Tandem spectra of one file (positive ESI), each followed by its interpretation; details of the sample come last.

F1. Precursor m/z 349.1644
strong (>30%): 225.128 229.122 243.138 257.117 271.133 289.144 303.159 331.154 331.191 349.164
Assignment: Ion formula C19H25O6+; adduct and structure open. It comes off at 7.3 min.

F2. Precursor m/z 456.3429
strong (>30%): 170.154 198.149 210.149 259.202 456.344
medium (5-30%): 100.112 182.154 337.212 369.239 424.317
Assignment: Fragments: 259.202 C13H27N2O3+, 210.149 C12H20NO2+, 198.149 C11H20NO2+, 182.154 C11H20NO+, 170.154 C10H20NO+, 100.112 C6H14N+. Likely formula C24H45N3O5 ([M+H]+, ion C24H46N3O5+). It comes off at 7.3 min.

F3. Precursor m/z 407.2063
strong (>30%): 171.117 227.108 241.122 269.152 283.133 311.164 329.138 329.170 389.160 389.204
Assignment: Main product ions: 329.138 C19H21O5+, 311.164 C20H23O3+, 241.122 C16H17O2+, 171.117 C13H15+. Likely formula C22H30O7 ([M+H]+, ion C22H31O7+). It comes off at 7.3 min.

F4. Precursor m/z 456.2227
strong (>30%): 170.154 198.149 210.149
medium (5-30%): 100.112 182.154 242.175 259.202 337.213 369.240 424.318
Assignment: Ion formula C22H34NO9+; adduct and structure open. It comes off at 7.3 min.

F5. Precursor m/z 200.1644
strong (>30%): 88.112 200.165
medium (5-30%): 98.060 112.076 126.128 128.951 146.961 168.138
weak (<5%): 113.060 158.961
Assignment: Peaks explained: 168.138 C10H18NO+, 126.128 C8H16N+, 112.076 C6H10NO+, 88.112 C5H14N+. Ion formula C11H22NO2+; adduct and structure open. It comes off at 7.3 min.

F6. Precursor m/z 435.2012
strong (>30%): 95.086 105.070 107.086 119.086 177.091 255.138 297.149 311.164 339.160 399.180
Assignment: Fragments: 311.164 C20H23O3+, 297.149 C19H21O3+, 119.086 C9H11+, 107.086 C8H11+. Likely formula C23H30O8 ([M+H]+, ion C23H31O8+). It comes off at 7.3 min.

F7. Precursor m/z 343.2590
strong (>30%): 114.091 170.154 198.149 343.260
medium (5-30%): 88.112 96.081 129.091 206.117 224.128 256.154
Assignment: Fragments: 198.149 C11H20NO2+, 170.154 C10H20NO+. Likely formula C18H34N2O4 ([M+H]+, ion C18H35N2O4+). It comes off at 7.4 min.
Structure candidates for C18H34N2O4 [M+H]+, most likely first: CCCCCNC(=O)CCCCC(=O)NCCCCCC(=O)OC (in silico), p=18%; none of these, p=82%

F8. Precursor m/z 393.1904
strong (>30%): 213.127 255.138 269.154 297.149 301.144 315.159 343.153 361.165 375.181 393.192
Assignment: Fragments: 375.181 C21H27O6+, 343.153 C20H23O5+, 315.159 C19H23O4+, 301.144 C18H21O4+, 297.149 C19H21O3+, 269.154 C18H21O2+. Likely formula C21H28O7 ([M+H]+, ion C21H29O7+). It comes off at 7.4 min.

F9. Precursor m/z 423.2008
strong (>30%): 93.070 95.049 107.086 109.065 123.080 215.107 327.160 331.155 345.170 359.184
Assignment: Main product ions: 345.170 C20H25O5+, 327.160 C20H23O4+, 109.065 C7H9O+, 107.086 C8H11+, 95.049 C6H7O+, 93.070 C7H9+. Ion formula probably C22H31O8+. It comes off at 7.4 min.

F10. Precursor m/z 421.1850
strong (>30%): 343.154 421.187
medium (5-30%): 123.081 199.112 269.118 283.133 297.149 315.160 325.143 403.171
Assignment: Main product ions: 343.154 C20H23O5+, 325.143 C20H21O4+, 315.160 C19H23O4+, 297.149 C19H21O3+, 283.133 C18H19O3+, 269.118 C17H17O3+. Likely formula C22H28O8 ([M+H]+, ion C22H29O8+). It comes off at 7.4 min.

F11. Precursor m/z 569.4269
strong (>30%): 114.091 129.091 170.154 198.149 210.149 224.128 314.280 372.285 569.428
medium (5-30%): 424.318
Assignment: Fragment formulas: 210.149 C12H20NO2+, 198.149 C11H20NO2+, 170.154 C10H20NO+. Likely formula C30H56N4O6 ([M+H]+, ion C30H57N4O6+). Class: Fatty Acyls. It comes off at 7.4 min.

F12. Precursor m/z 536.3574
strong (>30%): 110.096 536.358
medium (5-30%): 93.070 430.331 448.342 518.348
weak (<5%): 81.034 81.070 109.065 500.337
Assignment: Fragment formulas: 518.348 C30H48NO6+, 448.342 C27H46NO4+, 110.096 C7H12N+. Ion formula C30H50NO7+; adduct and structure open. It comes off at 7.4 min.

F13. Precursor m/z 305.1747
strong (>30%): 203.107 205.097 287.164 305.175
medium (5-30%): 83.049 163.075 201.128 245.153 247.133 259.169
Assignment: Peaks explained: 287.164 C18H23O3+, 203.107 C13H15O2+, 163.075 C10H11O2+. Ion formula C18H25O4+; adduct and structure open. It comes off at 7.5 min.

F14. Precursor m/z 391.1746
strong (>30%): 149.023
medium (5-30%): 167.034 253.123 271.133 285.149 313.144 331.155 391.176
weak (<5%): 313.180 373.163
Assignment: Peaks explained: 285.149 C18H21O3+, 167.034 C8H7O4+, 149.023 C8H5O3+. Ion formula C21H27O7+; adduct and structure open. It comes off at 7.5 min.

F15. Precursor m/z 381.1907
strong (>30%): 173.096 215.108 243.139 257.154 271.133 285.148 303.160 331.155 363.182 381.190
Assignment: Fragment formulas: 331.155 C19H23O5+, 303.160 C18H23O4+, 285.148 C18H21O3+, 271.133 C17H19O3+, 257.154 C17H21O2+, 243.139 C16H19O2+. Likely formula C20H28O7 ([M+H]+, ion C20H29O7+). It comes off at 7.5 min.

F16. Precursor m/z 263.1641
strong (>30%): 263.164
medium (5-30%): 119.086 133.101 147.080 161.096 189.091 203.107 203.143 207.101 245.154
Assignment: Assigned ions: 189.091 C12H13O2+, 161.096 C11H13O+, 147.080 C10H11O+. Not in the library, but it fragments like Damsin (C=C1C(=O)OC2C1CCC(C)C1CCC(=O)C12C) offset by +14.0157 = +CH2. So [M+H]+ of C16H22O3. The formula is firmer than the structure. It comes off at 7.6 min.

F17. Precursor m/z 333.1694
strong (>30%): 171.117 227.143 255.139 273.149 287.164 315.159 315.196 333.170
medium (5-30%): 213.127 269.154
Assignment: Fragment formulas: 315.159 C19H23O4+, 287.164 C18H23O3+, 255.139 C17H19O2+. Ion formula C19H25O5+; adduct and structure open. It comes off at 7.6 min.

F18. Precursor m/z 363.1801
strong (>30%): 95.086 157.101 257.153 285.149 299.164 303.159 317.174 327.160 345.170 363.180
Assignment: Assigned ions: 345.170 C20H25O5+, 285.149 C18H21O3+. Likely formula C20H26O6 ([M+H]+, ion C20H27O6+). It comes off at 7.7 min.

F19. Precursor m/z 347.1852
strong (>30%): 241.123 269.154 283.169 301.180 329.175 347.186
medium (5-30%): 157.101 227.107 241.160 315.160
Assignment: Fragment formulas: 329.175 C20H25O4+, 301.180 C19H25O3+, 283.169 C19H23O2+, 269.154 C18H21O2+. Ion formula C20H27O5+; adduct and structure open. It comes off at 7.7 min.

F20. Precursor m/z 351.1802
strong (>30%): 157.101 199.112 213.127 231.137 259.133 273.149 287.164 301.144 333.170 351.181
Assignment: Main product ions: 333.170 C19H25O5+, 301.144 C18H21O4+, 273.149 C17H21O3+, 259.133 C16H19O3+. Likely formula C19H26O6 ([M+H]+, ion C19H27O6+). It comes off at 7.7 min.

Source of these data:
Source given for the study: environmental samples
Instrument: Q Exactive
Run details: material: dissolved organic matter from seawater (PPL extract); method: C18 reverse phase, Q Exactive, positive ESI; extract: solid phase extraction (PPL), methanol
Study: Lab ETNP 2017 and 2018
